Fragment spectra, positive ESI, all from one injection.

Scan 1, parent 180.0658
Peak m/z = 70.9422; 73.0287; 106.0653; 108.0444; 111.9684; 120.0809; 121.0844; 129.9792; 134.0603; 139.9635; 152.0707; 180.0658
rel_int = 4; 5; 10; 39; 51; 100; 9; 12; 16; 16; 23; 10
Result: The ion is C9H10NO3+. (p = 0.99). Retention 94 s.
Peaks:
- m/z 73.0287 C3H5O2+ (C6H5NO lost)
- m/z 106.0653 C7H8N+ (C2H2O3 lost)
- m/z 108.0444 C6H6NO+ (C3H4O2 lost)
- m/z 134.0603 C8H8NO+ (CH2O2 lost)
- m/z 152.0707 C8H10NO2+ (CO lost)
- m/z 180.0658 C9H10NO3+ (precursor)
Possible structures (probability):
- 12% 2-[2-formyl-5-(hydroxymethyl)pyrrol-1-yl]propanoic acid, CC(C(=O)O)n1c(C=O)ccc1CO as [M+H-H2O]+ (in silico)
- 8% CC1C(=O)OCc2ccc(C=O)n21 as [M+H]+
- 80% none of these

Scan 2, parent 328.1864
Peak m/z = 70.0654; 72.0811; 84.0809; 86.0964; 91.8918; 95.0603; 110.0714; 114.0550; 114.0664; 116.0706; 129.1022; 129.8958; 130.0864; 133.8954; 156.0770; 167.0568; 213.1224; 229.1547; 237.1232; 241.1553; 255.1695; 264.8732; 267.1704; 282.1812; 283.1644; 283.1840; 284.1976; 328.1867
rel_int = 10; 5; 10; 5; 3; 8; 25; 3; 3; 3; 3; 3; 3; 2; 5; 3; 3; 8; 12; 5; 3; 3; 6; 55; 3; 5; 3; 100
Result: Ion C15H26N3O5+, likely [M+H]+ of C15H25N3O5; structure open. (p = 0.86). Retention 94 s.
Peaks:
- m/z 70.0654 C4H8N+
- m/z 72.0811 C4H10N+
- m/z 84.0809 C5H10N+
- m/z 86.0964 C5H12N+
- m/z 95.0603 C5H7N2+
- m/z 110.0714 C5H8N3+
- m/z 114.0550 C5H8NO2+
- m/z 114.0664 C4H8N3O+
- m/z 116.0706 C5H10NO2+
- m/z 129.1022 C6H13N2O+ (C9H13NO4 lost)
- m/z 130.0864 C6H12NO2+ (C9H14N2O3 lost)
- m/z 156.0770 C6H10N3O2+ (C9H16O3 lost)
- m/z 229.1547 C11H21N2O3+ (C4H5NO2 lost)
- m/z 237.1232 C12H17N2O3+ (C3H9NO2 lost)
- m/z 241.1553 C12H21N2O3+ (C3H5NO2 lost)
- m/z 255.1695 C13H23N2O3+ (C2H3NO2 lost)
- m/z 267.1704 C14H23N2O3+ (CH3NO2 lost)
- m/z 282.1812 C14H24N3O3+ (CH2O2 lost)
- m/z 283.1644 C14H23N2O4+ (CH3NO lost)
- m/z 284.1976 C14H26N3O3+ (CO2 lost)
- m/z 328.1867 C15H26N3O5+ (precursor)
Possible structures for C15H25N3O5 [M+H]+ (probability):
- 11% O=C(CCCCCCC(O)CO)NC(Cc1cnc[nH]1)C(=O)O (in silico)
- 89% none of these

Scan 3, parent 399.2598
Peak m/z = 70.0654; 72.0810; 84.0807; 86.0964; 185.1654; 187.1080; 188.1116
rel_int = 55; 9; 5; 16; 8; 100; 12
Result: Ion C19H35N4O5+, likely [M+H]+ of C19H34N4O5; structure open. (p = 0.98). Retention 96 s.
Peaks:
- m/z 70.0654 C4H8N+
- m/z 72.0810 C4H10N+
- m/z 84.0807 C5H10N+
- m/z 86.0964 C5H12N+
- m/z 185.1654 C10H21N2O+
- m/z 187.1080 C8H15N2O3+
Possible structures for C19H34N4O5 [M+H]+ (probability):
- 6% CC(C)CC(N)C(=O)NC(C(=O)N1CCCC1C(=O)NC(C)C(=O)O)C(C)C (in silico)
- 4% CCC(C)C(N)C(=O)NC(C(=O)N1CCCC1C(=O)NC(C)C(=O)O)C(C)C (in silico)
- 4% CCC(C)C(NC(=O)C(N)C(C)C)C(=O)N1CCCC1C(=O)NC(C)C(=O)O (in silico)
- 86% none of these

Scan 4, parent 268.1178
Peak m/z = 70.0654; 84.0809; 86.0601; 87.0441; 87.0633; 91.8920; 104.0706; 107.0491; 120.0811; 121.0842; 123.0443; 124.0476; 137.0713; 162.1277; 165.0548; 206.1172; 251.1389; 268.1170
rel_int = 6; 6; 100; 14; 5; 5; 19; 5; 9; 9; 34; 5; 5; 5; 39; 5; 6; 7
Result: Ion C13H18NO5+, likely [M+H]+ of C13H17NO5; structure open. (p = 0.97). Retention 98 s.
Peaks:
- m/z 70.0654 C4H8N+ (C9H10O5 lost)
- m/z 84.0809 C5H10N+ (C8H8O5 lost)
- m/z 86.0601 C4H8NO+ (C9H10O4 lost)
- m/z 87.0441 C4H7O2+ (C9H11NO3 lost)
- m/z 104.0706 C4H10NO2+ (C9H8O3 lost)
- m/z 107.0491 C7H7O+ (C6H11NO4 lost)
- m/z 120.0811 C8H10N+ (C5H8O5 lost)
- m/z 123.0443 C7H7O2+ (C6H11NO3 lost)
- m/z 162.1277 C11H16N+ (C2H2O5 lost)
- m/z 165.0548 C9H9O3+ (C4H9NO2 lost)
- m/z 206.1172 C12H16NO2+ (CH2O3 lost)
- m/z 268.1170 C13H18NO5+ (precursor)
Possible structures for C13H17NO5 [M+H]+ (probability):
- 22% O=C(O)CCCNC(=O)CCc1ccc(O)c(O)c1 (in silico)
- 78% none of these

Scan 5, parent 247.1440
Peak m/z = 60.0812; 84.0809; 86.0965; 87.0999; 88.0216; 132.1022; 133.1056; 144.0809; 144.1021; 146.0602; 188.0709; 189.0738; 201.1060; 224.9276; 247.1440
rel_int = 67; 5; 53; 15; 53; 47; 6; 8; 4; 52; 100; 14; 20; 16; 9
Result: C14H19N2O2, seen as [M]+; assigned to Hypaphorine, C[N+](C)(C)C(Cc1c[nH]c2ccccc12)C(=O)O. (p = 0.95). Retention 100 s.
Peaks:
- m/z 60.0812 C3H10N+ protonated trimethylamine
- m/z 84.0809 C5H10N+ (C9H9NO2 lost)
- m/z 86.0965 C5H12N+ (C9H7NO2 lost)
- m/z 132.1022 C6H14NO2+ (C8H5N lost)
- m/z 144.0809 C10H10N+ (C4H9NO2 lost)
- m/z 144.1021 C7H14NO2+ (C7H5N lost)
- m/z 146.0602 C9H8NO+ (C5H11NO lost)
- m/z 188.0709 C11H10NO2+ from *C(Cc1c[nH]c2ccccc12)C(=O)O
- m/z 247.1440 C14H19N2O2+ (precursor)
Possible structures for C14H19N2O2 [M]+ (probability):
- 95% Hypaphorine, C[N+](C)(C)C(Cc1c[nH]c2ccccc12)C(=O)O
- 5% none of these

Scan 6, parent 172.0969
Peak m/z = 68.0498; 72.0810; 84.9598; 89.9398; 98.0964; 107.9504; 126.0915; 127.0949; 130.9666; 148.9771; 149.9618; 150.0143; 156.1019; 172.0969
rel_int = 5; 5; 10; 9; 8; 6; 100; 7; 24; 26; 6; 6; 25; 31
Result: The ion is C8H14NO3+. (p = 0.98). Retention 101 s.
Peaks:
- m/z 68.0498 C4H6N+ (C4H8O3 lost)
- m/z 72.0810 C4H10N+ (C4H4O3 lost)
- m/z 98.0964 C6H12N+ (C2H2O3 lost)
- m/z 126.0915 C7H12NO+ (CH2O2 lost)
- m/z 172.0969 C8H14NO3+ (precursor)

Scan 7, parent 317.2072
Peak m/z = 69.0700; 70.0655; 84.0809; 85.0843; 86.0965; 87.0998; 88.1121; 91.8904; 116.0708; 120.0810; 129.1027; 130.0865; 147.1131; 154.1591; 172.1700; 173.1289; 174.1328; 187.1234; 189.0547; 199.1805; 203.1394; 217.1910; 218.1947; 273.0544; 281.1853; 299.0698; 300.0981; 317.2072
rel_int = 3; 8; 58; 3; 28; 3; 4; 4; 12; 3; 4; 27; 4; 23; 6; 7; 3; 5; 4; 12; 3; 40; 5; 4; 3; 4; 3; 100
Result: Ion C15H29N2O5+, likely [M+H]+ of C15H28N2O5; structure open. (p = 0.82). Retention 101 s.
Peaks:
- m/z 69.0700 C5H9+
- m/z 70.0655 C4H8N+
- m/z 84.0809 C5H10N+
- m/z 86.0965 C5H12N+
- m/z 88.1121 C5H14N+
- m/z 116.0708 C5H10NO2+
- m/z 120.0810 C8H10N+ (C7H19NO5 lost)
- m/z 129.1027 C6H13N2O+ (C9H16O4 lost)
- m/z 130.0865 C6H12NO2+ (C9H17NO3 lost)
- m/z 147.1131 C6H15N2O2+ (C9H14O3 lost)
- m/z 154.1591 C10H20N+ (C5H9NO5 lost)
- m/z 172.1700 C10H22NO+ (C5H7NO4 lost)
- m/z 173.1289 C8H17N2O2+ (C7H12O3 lost)
- m/z 187.1234 C12H15N2+ (C3H14O5 lost)
- m/z 199.1805 C11H23N2O+ (C4H6O4 lost)
- m/z 203.1394 C9H19N2O3+ (C6H10O2 lost)
- m/z 217.1910 C11H25N2O2+ (C4H4O3 lost)
- m/z 281.1853 C15H25N2O3+ (2 H2O lost)
- m/z 317.2072 C15H29N2O5+ (precursor)

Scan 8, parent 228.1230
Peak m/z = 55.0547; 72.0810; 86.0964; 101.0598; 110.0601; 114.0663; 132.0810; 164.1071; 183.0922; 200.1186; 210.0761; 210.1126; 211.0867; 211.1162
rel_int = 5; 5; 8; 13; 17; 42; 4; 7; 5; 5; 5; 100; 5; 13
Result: Ion C11H18NO4+, likely [M+H]+ of C11H17NO4; structure open. (p = 0.92). Retention 104 s.
Peaks:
- m/z 55.0547 C4H7+ (C7H11NO4 lost)
- m/z 72.0810 C4H10N+ (C7H8O4 lost)
- m/z 86.0964 C5H12N+ (C6H6O4 lost)
- m/z 101.0598 C5H9O2+ (C6H9NO2 lost)
- m/z 110.0601 C6H8NO+ (C5H10O3 lost)
- m/z 132.0810 C9H10N+ (C2H8O4 lost)
- m/z 164.1071 C10H14NO+ (CH2O2 + H2O lost)
- m/z 210.1126 C11H16NO3+ (H2O lost)

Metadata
Source: Homo sapiens
Mass spectrometer: Q Exactive
Preparation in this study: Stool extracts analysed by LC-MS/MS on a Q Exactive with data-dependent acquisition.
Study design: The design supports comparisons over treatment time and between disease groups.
Material: feces
Time: week 3
Clinical group: Crohn's disease
Study: Untargeted Metabolomics Samples UCSD
Keywords: untargeted metabolomics, LCMS
MassIVE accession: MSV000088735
